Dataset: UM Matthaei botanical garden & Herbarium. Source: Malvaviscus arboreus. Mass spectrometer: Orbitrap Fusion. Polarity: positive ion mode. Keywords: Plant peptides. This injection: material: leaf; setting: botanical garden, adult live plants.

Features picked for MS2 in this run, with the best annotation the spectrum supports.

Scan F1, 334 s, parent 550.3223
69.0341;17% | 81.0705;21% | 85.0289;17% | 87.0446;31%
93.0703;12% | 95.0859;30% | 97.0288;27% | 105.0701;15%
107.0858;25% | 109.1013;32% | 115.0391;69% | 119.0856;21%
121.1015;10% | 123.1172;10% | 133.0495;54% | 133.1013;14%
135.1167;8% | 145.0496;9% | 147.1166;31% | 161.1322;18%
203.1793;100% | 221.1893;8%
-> C26H48NO11+; most likely C26H44O11 as [M+NH4]+. No structure assigned. Class: Prenol lipids. (p = 0.99).
Annotated peaks: m/z 221.1893 C15H25O+ | m/z 203.1793 C15H23+ | m/z 161.1322 C12H17+ | m/z 147.1166 C11H15+ | m/z 145.0496 C6H9O4+ | m/z 135.1167 C10H15+ | m/z 133.1013 C10H13+ | m/z 133.0495 C5H9O4+ | m/z 123.1172 C9H15+ | m/z 121.1015 C9H13+ | m/z 119.0856 C9H11+ | m/z 115.0391 C5H7O3+ | m/z 109.1013 C8H13+ | m/z 107.0858 C8H11+ | m/z 105.0701 C8H9+ | m/z 97.0288 C5H5O2+ | m/z 95.0859 C7H11+ | m/z 93.0703 C7H9+ | m/z 87.0446 C4H7O2+ | m/z 85.0289 C4H5O2+ | m/z 81.0705 C6H9+ | m/z 69.0341 C4H5O+

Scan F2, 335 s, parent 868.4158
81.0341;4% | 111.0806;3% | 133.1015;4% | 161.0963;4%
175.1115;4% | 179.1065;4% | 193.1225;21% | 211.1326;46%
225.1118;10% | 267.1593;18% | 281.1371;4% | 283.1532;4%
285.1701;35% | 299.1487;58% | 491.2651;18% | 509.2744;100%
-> Not annotated.

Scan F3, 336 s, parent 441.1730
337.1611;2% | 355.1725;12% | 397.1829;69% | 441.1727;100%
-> C19H30NaO10+; most likely C19H30O10 as [M+Na]+. No structure assigned. (p = 0.99).
Annotated peaks: m/z 441.1727 C19H30NaO10+ (precursor) | m/z 397.1829 C18H30NaO8+ loss of CO2 | m/z 355.1725 C16H28NaO7+ loss of C3H2O3

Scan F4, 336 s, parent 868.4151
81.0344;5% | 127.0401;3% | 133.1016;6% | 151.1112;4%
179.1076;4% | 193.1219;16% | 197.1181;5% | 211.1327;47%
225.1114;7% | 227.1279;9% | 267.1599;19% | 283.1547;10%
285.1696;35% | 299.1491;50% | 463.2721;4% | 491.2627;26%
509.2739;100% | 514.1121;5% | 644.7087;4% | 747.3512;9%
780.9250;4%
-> No confident match or formula.

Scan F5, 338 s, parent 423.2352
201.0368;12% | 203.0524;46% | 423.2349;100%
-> C21H36NaO7+; most likely C21H36O7 as [M+Na]+. No structure assigned. (p = 0.97).
Annotated peaks: m/z 423.2349 C21H36NaO7+ (precursor) | m/z 203.0524 C6H12NaO6+ | m/z 201.0368 C6H10NaO6+

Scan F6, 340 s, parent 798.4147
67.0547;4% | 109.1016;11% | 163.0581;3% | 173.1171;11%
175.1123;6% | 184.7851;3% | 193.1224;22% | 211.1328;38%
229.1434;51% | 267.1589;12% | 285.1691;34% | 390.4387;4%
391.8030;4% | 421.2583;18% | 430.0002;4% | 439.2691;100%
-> No confident match or formula.

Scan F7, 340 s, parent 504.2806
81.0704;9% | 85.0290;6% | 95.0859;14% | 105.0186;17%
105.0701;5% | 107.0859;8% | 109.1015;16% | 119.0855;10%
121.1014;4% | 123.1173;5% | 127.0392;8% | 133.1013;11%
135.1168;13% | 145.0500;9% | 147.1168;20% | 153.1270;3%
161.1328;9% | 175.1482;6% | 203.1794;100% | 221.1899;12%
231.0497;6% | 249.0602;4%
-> C24H42NO10+; most likely C24H38O10 as [M+NH4]+. No structure assigned. Class: Prenol lipids. (p = 0.98).
Annotated peaks: m/z 231.0497 C9H11O7+ | m/z 221.1899 C15H25O+ | m/z 203.1794 C15H23+ | m/z 175.1482 C13H19+ | m/z 161.1328 C12H17+ | m/z 147.1168 C11H15+ | m/z 145.0500 C6H9O4+ | m/z 135.1168 C10H15+ | m/z 133.1013 C10H13+ | m/z 127.0392 C6H7O3+ | m/z 123.1173 C9H15+ | m/z 121.1014 C9H13+ | m/z 119.0855 C9H11+ | m/z 109.1015 C8H13+ | m/z 107.0859 C8H11+ | m/z 105.0701 C8H9+ | m/z 105.0186 C3H5O4+ | m/z 95.0859 C7H11+ | m/z 85.0290 C4H5O2+ | m/z 81.0704 C6H9+

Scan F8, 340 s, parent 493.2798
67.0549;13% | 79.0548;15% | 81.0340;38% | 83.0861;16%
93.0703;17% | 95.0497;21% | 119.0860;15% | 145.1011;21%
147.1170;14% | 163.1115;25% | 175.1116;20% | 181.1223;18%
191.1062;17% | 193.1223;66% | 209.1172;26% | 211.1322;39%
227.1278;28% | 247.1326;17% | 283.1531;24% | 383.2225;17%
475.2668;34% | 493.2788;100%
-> Tentative composition C27H41O8+. (p = 0.81).
Annotated peaks: m/z 493.2788 C27H41O8+ (precursor) | m/z 383.2225 C24H31O4+ loss of C3H10O4 | m/z 283.1531 C15H23O5+ | m/z 247.1326 C15H19O3+ | m/z 227.1278 C12H19O4+ | m/z 211.1322 C12H19O3+ | m/z 209.1172 C12H17O3+ | m/z 193.1223 C12H17O2+ | m/z 191.1062 C12H15O2+ | m/z 181.1223 C11H17O2+ | m/z 175.1116 C12H15O+ | m/z 163.1115 C11H15O+ | m/z 147.1170 C11H15+ | m/z 145.1011 C11H13+ | m/z 119.0860 C9H11+ | m/z 95.0497 C6H7O+ | m/z 93.0703 C7H9+ | m/z 83.0861 C6H11+ | m/z 81.0340 C5H5O+ | m/z 79.0548 C6H7+ | m/z 67.0549 C5H7+

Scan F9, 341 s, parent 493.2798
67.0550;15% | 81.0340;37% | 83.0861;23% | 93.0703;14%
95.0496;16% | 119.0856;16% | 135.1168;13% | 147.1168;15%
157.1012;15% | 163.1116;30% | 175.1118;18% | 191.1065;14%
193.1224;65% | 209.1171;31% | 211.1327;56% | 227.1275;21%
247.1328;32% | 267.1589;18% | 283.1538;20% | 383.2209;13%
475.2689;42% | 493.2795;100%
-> Tentative composition C27H41O8+. (p = 0.81).
Annotated peaks: m/z 493.2795 C27H41O8+ (precursor) | m/z 475.2689 C27H39O7+ loss of H2O | m/z 383.2209 C24H31O4+ loss of C3H10O4 | m/z 283.1538 C15H23O5+ | m/z 267.1589 C15H23O4+ | m/z 247.1328 C15H19O3+ | m/z 227.1275 C12H19O4+ | m/z 211.1327 C12H19O3+ | m/z 209.1171 C12H17O3+ | m/z 193.1224 C12H17O2+ | m/z 191.1065 C12H15O2+ | m/z 175.1118 C12H15O+ | m/z 163.1116 C11H15O+ | m/z 157.1012 C12H13+ | m/z 147.1168 C11H15+ | m/z 135.1168 C10H15+ | m/z 119.0856 C9H11+ | m/z 95.0496 C6H7O+ | m/z 93.0703 C7H9+ | m/z 83.0861 C6H11+ | m/z 81.0340 C5H5O+ | m/z 67.0550 C5H7+

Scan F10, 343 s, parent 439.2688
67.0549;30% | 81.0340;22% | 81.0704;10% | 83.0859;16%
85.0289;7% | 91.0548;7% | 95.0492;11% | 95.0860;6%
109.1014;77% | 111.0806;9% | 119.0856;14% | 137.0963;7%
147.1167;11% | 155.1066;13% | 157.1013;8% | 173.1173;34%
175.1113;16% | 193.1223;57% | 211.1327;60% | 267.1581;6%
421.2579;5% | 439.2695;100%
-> The ion is C24H39O7+. (p = 0.99).
Annotated peaks: m/z 439.2695 C24H39O7+ (precursor) | m/z 421.2579 C24H37O6+ loss of H2O | m/z 267.1581 C15H23O4+ loss of C9H16O3 | m/z 211.1327 C12H19O3+ | m/z 193.1223 C12H17O2+ | m/z 175.1113 C12H15O+ | m/z 173.1173 C9H17O3+ | m/z 157.1013 C12H13+ | m/z 155.1066 C9H15O2+ | m/z 147.1167 C11H15+ | m/z 137.0963 C9H13O+ | m/z 119.0856 C9H11+ | m/z 111.0806 C7H11O+ | m/z 109.1014 C8H13+ | m/z 95.0860 C7H11+ | m/z 95.0492 C6H7O+ | m/z 91.0548 C7H7+ | m/z 85.0289 C4H5O2+ | m/z 83.0859 C6H11+ | m/z 81.0704 C6H9+ | m/z 81.0340 C5H5O+ | m/z 67.0549 C5H7+

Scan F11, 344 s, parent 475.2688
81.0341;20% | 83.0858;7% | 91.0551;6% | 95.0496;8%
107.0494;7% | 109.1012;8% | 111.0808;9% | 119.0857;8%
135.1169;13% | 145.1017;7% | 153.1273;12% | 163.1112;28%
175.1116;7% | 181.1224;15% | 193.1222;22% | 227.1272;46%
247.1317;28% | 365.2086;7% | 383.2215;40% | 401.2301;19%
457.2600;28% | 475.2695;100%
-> The ion is C27H39O7+. (p = 0.97).
Annotated peaks: m/z 475.2695 C27H39O7+ (precursor) | m/z 457.2600 C27H37O6+ loss of H2O | m/z 383.2215 C24H31O4+ loss of C3H8O3 | m/z 227.1272 C12H19O4+ | m/z 193.1222 C12H17O2+ | m/z 181.1224 C11H17O2+ | m/z 175.1116 C12H15O+ | m/z 163.1112 C11H15O+ | m/z 153.1273 C10H17O+ | m/z 145.1017 C11H13+ | m/z 135.1169 C10H15+ | m/z 119.0857 C9H11+ | m/z 111.0808 C7H11O+ | m/z 109.1012 C8H13+ | m/z 107.0494 C7H7O+ | m/z 95.0496 C6H7O+ | m/z 91.0551 C7H7+ | m/z 83.0858 C6H11+ | m/z 81.0341 C5H5O+

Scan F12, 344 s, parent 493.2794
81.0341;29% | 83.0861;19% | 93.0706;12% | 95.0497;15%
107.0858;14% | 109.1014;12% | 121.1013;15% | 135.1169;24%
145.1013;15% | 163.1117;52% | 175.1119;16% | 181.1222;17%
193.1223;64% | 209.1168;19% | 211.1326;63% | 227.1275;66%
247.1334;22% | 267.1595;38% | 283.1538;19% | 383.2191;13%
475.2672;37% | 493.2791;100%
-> Tentative composition C27H41O8+. (p = 0.81).
Annotated peaks: m/z 493.2791 C27H41O8+ (precursor) | m/z 475.2672 C27H39O7+ loss of H2O | m/z 283.1538 C15H23O5+ | m/z 267.1595 C15H23O4+ | m/z 247.1334 C15H19O3+ | m/z 227.1275 C12H19O4+ | m/z 211.1326 C12H19O3+ | m/z 209.1168 C12H17O3+ | m/z 193.1223 C12H17O2+ | m/z 181.1222 C11H17O2+ | m/z 175.1119 C12H15O+ | m/z 163.1117 C11H15O+ | m/z 145.1013 C11H13+ | m/z 135.1169 C10H15+ | m/z 121.1013 C9H13+ | m/z 109.1014 C8H13+ | m/z 107.0858 C8H11+ | m/z 95.0497 C6H7O+ | m/z 93.0706 C7H9+ | m/z 83.0861 C6H11+ | m/z 81.0341 C5H5O+

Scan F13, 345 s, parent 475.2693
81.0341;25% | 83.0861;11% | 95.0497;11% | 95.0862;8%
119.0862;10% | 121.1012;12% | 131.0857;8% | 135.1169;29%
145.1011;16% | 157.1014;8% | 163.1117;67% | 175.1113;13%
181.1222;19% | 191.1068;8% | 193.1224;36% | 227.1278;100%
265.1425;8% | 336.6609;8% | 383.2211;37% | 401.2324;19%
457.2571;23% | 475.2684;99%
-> Tentative composition C27H39O7+. (p = 0.65).
Annotated peaks: m/z 475.2684 C27H39O7+ (precursor) | m/z 457.2571 C27H37O6+ loss of H2O | m/z 401.2324 C24H33O5+ loss of C3H6O2 | m/z 383.2211 C24H31O4+ loss of C3H8O3 | m/z 265.1425 C15H21O4+ | m/z 227.1278 C12H19O4+ | m/z 193.1224 C12H17O2+ | m/z 191.1068 C12H15O2+ | m/z 181.1222 C11H17O2+ | m/z 175.1113 C12H15O+ | m/z 163.1117 C11H15O+ | m/z 157.1014 C12H13+ | m/z 145.1011 C11H13+ | m/z 135.1169 C10H15+ | m/z 131.0857 C10H11+ | m/z 121.1012 C9H13+ | m/z 119.0862 C9H11+ | m/z 95.0862 C7H11+ | m/z 95.0497 C6H7O+ | m/z 83.0861 C6H11+ | m/z 81.0341 C5H5O+

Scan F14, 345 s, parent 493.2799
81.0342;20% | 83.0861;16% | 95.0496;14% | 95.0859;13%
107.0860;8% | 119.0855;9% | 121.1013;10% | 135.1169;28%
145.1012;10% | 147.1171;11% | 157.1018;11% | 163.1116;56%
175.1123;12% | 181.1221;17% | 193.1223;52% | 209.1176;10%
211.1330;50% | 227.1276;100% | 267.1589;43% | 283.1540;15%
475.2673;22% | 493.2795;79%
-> Tentative composition C27H41O8+. (p = 0.81).
Annotated peaks: m/z 493.2795 C27H41O8+ (precursor) | m/z 475.2673 C27H39O7+ loss of H2O | m/z 283.1540 C15H23O5+ | m/z 267.1589 C15H23O4+ | m/z 227.1276 C12H19O4+ | m/z 211.1330 C12H19O3+ | m/z 209.1176 C12H17O3+ | m/z 193.1223 C12H17O2+ | m/z 181.1221 C11H17O2+ | m/z 175.1123 C12H15O+ | m/z 163.1116 C11H15O+ | m/z 157.1018 C12H13+ | m/z 147.1171 C11H15+ | m/z 145.1012 C11H13+ | m/z 135.1169 C10H15+ | m/z 121.1013 C9H13+ | m/z 119.0855 C9H11+ | m/z 107.0860 C8H11+ | m/z 95.0859 C7H11+ | m/z 95.0496 C6H7O+ | m/z 83.0861 C6H11+ | m/z 81.0342 C5H5O+

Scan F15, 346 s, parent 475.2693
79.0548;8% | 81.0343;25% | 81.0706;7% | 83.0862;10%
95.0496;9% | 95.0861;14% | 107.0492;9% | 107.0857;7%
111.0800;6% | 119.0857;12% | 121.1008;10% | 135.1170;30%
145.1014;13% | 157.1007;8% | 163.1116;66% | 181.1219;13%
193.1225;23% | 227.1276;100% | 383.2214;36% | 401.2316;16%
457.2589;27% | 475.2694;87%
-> Tentative composition C27H39O7+. (p = 0.65).
Annotated peaks: m/z 475.2694 C27H39O7+ (precursor) | m/z 457.2589 C27H37O6+ loss of H2O | m/z 401.2316 C24H33O5+ loss of C3H6O2 | m/z 383.2214 C24H31O4+ loss of C3H8O3 | m/z 227.1276 C12H19O4+ | m/z 193.1225 C12H17O2+ | m/z 181.1219 C11H17O2+ | m/z 163.1116 C11H15O+ | m/z 157.1007 C12H13+ | m/z 145.1014 C11H13+ | m/z 135.1170 C10H15+ | m/z 121.1008 C9H13+ | m/z 119.0857 C9H11+ | m/z 111.0800 C7H11O+ | m/z 107.0857 C8H11+ | m/z 107.0492 C7H7O+ | m/z 95.0861 C7H11+ | m/z 95.0496 C6H7O+ | m/z 83.0862 C6H11+ | m/z 81.0706 C6H9+ | m/z 81.0343 C5H5O+ | m/z 79.0548 C6H7+

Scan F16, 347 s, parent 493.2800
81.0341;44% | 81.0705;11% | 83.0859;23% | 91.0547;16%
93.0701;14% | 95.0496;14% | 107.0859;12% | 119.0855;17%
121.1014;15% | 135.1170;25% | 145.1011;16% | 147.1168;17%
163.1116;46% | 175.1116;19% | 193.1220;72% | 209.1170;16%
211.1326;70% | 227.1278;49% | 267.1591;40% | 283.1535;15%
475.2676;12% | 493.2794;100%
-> Tentative composition C27H41O8+. (p = 0.81).
Annotated peaks: m/z 493.2794 C27H41O8+ (precursor) | m/z 475.2676 C27H39O7+ loss of H2O | m/z 283.1535 C15H23O5+ | m/z 267.1591 C15H23O4+ | m/z 227.1278 C12H19O4+ | m/z 211.1326 C12H19O3+ | m/z 209.1170 C12H17O3+ | m/z 193.1220 C12H17O2+ | m/z 175.1116 C12H15O+ | m/z 163.1116 C11H15O+ | m/z 147.1168 C11H15+ | m/z 145.1011 C11H13+ | m/z 135.1170 C10H15+ | m/z 121.1014 C9H13+ | m/z 119.0855 C9H11+ | m/z 107.0859 C8H11+ | m/z 95.0496 C6H7O+ | m/z 93.0701 C7H9+ | m/z 91.0547 C7H7+ | m/z 83.0859 C6H11+ | m/z 81.0705 C6H9+ | m/z 81.0341 C5H5O+

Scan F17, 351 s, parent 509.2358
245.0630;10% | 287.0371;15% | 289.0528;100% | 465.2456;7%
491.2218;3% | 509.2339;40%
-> C24H38NaO10+; most likely C24H38O10 as [M+Na]+. No structure assigned. (p = 0.99).
Annotated peaks: m/z 509.2339 C24H38NaO10+ (precursor) | m/z 465.2456 C23H38NaO8+ loss of CO2 | m/z 289.0528 C9H14NaO9+ | m/z 287.0371 C9H12NaO9+ | m/z 245.0630 C8H14NaO7+

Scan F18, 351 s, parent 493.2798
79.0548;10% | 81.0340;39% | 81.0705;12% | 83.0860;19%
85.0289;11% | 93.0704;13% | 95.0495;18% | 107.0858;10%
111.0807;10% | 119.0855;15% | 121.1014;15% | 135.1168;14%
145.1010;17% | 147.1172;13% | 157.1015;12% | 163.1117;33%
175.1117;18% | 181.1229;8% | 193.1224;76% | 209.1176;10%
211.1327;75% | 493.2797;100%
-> Tentative composition C27H41O8+. (p = 0.81).
Annotated peaks: m/z 493.2797 C27H41O8+ (precursor) | m/z 211.1327 C12H19O3+ | m/z 209.1176 C12H17O3+ | m/z 193.1224 C12H17O2+ | m/z 181.1229 C11H17O2+ | m/z 175.1117 C12H15O+ | m/z 163.1117 C11H15O+ | m/z 157.1015 C12H13+ | m/z 147.1172 C11H15+ | m/z 145.1010 C11H13+ | m/z 135.1168 C10H15+ | m/z 121.1014 C9H13+ | m/z 119.0855 C9H11+ | m/z 111.0807 C7H11O+ | m/z 107.0858 C8H11+ | m/z 95.0495 C6H7O+ | m/z 93.0704 C7H9+ | m/z 85.0289 C4H5O2+ | m/z 83.0860 C6H11+ | m/z 81.0705 C6H9+ | m/z 81.0340 C5H5O+ | m/z 79.0548 C6H7+

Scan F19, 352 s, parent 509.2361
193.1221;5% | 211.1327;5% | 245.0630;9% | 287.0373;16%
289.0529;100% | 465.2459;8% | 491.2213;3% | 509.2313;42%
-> C24H38NaO10+; most likely C24H38O10 as [M+Na]+. No structure assigned. (p = 0.97).
Annotated peaks: m/z 509.2313 C24H38NaO10+ (precursor) | m/z 465.2459 C23H38NaO8+ loss of CO2 | m/z 289.0529 C9H14NaO9+ | m/z 287.0373 C9H12NaO9+ | m/z 245.0630 C8H14NaO7+ | m/z 211.1327 C12H19O3+ | m/z 193.1221 C12H17O2+

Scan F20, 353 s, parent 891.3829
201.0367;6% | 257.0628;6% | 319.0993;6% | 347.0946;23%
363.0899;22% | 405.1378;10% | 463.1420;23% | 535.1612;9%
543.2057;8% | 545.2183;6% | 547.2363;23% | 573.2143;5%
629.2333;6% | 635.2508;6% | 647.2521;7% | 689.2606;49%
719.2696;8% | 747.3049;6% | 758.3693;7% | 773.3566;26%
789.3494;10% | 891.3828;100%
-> No annotation.

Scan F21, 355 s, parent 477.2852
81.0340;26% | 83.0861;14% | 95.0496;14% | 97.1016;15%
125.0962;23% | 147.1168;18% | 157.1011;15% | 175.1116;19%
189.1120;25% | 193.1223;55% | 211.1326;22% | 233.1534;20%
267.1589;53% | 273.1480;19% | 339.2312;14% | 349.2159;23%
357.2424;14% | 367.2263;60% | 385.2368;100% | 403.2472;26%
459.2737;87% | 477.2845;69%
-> The ion is C27H41O7+. (p = 0.99).
Annotated peaks: m/z 477.2845 C27H41O7+ (precursor) | m/z 459.2737 C27H39O6+ loss of H2O | m/z 403.2472 C24H35O5+ loss of C3H6O2 | m/z 385.2368 C24H33O4+ loss of C3H8O3 | m/z 367.2263 C24H31O3+ loss of C3H10O4 | m/z 357.2424 C23H33O3+ loss of C4H8O4 | m/z 349.2159 C24H29O2+ loss of C3H12O5 | m/z 339.2312 C23H31O2+ loss of C4H10O5 | m/z 273.1480 C17H21O3+ | m/z 267.1589 C15H23O4+ | m/z 233.1534 C15H21O2+ | m/z 211.1326 C12H19O3+ | m/z 193.1223 C12H17O2+ | m/z 189.1120 C9H17O4+ | m/z 175.1116 C12H15O+ | m/z 157.1011 C12H13+ | m/z 147.1168 C11H15+ | m/z 125.0962 C8H13O+ | m/z 97.1016 C7H13+ | m/z 95.0496 C6H7O+ | m/z 83.0861 C6H11+ | m/z 81.0340 C5H5O+

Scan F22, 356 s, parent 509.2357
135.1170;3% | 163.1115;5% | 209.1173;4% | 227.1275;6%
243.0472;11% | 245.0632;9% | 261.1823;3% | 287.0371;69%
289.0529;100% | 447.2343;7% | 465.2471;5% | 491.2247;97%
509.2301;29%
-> C24H38NaO10+; most likely C24H38O10 as [M+Na]+. No structure assigned. (p = 0.96).
Annotated peaks: m/z 509.2301 C24H38NaO10+ (precursor) | m/z 491.2247 C24H36NaO9+ loss of H2O | m/z 465.2471 C23H38NaO8+ loss of CO2 | m/z 447.2343 C23H36NaO7+ loss of CH2O3 | m/z 289.0529 C9H14NaO9+ | m/z 287.0371 C9H12NaO9+ | m/z 245.0632 C8H14NaO7+ | m/z 243.0472 C8H12NaO7+ | m/z 227.1275 C12H19O4+ | m/z 209.1173 C12H17O3+ | m/z 163.1115 C11H15O+

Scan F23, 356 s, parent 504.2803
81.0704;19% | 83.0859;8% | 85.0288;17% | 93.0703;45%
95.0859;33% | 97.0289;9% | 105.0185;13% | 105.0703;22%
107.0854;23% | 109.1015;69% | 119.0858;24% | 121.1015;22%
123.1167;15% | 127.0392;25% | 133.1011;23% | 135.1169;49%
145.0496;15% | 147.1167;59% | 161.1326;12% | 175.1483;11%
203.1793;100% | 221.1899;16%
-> C24H42NO10+; most likely C24H38O10 as [M+NH4]+. No structure assigned. Class: Prenol lipids. (p = 0.98).
Annotated peaks: m/z 221.1899 C15H25O+ | m/z 203.1793 C15H23+ | m/z 175.1483 C13H19+ | m/z 161.1326 C12H17+ | m/z 147.1167 C11H15+ | m/z 145.0496 C6H9O4+ | m/z 135.1169 C10H15+ | m/z 133.1011 C10H13+ | m/z 127.0392 C6H7O3+ | m/z 123.1167 C9H15+ | m/z 121.1015 C9H13+ | m/z 119.0858 C9H11+ | m/z 109.1015 C8H13+ | m/z 107.0854 C8H11+ | m/z 105.0703 C8H9+ | m/z 105.0185 C3H5O4+ | m/z 97.0289 C5H5O2+ | m/z 95.0859 C7H11+ | m/z 93.0703 C7H9+ | m/z 85.0288 C4H5O2+ | m/z 83.0859 C6H11+ | m/z 81.0704 C6H9+

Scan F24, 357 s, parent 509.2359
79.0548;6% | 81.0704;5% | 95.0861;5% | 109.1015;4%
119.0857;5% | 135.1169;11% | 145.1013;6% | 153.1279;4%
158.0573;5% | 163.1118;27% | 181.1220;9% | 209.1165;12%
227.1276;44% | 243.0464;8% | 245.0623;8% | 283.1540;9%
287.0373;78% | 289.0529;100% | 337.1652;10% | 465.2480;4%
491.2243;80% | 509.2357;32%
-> C24H38NaO10+; most likely C24H38O10 as [M+Na]+. No structure assigned. (p = 0.91).
Annotated peaks: m/z 509.2357 C24H38NaO10+ (precursor) | m/z 491.2243 C24H36NaO9+ loss of H2O | m/z 465.2480 C23H38NaO8+ loss of CO2 | m/z 337.1652 C18H25O6+ loss of C6H13NaO4 | m/z 289.0529 C9H14NaO9+ | m/z 287.0373 C9H12NaO9+ | m/z 283.1540 C15H23O5+ | m/z 245.0623 C8H14NaO7+ | m/z 227.1276 C12H19O4+ | m/z 209.1165 C12H17O3+ | m/z 181.1220 C11H17O2+ | m/z 163.1118 C11H15O+ | m/z 153.1279 C10H17O+ | m/z 145.1013 C11H13+ | m/z 135.1169 C10H15+ | m/z 119.0857 C9H11+ | m/z 109.1015 C8H13+ | m/z 95.0861 C7H11+ | m/z 81.0704 C6H9+ | m/z 79.0548 C6H7+

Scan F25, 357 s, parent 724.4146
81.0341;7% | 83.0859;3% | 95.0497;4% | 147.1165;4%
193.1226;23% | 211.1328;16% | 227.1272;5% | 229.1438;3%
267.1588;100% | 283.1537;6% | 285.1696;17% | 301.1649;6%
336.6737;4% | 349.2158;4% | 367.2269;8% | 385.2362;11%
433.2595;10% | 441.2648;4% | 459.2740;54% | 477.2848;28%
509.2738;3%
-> Unassigned.
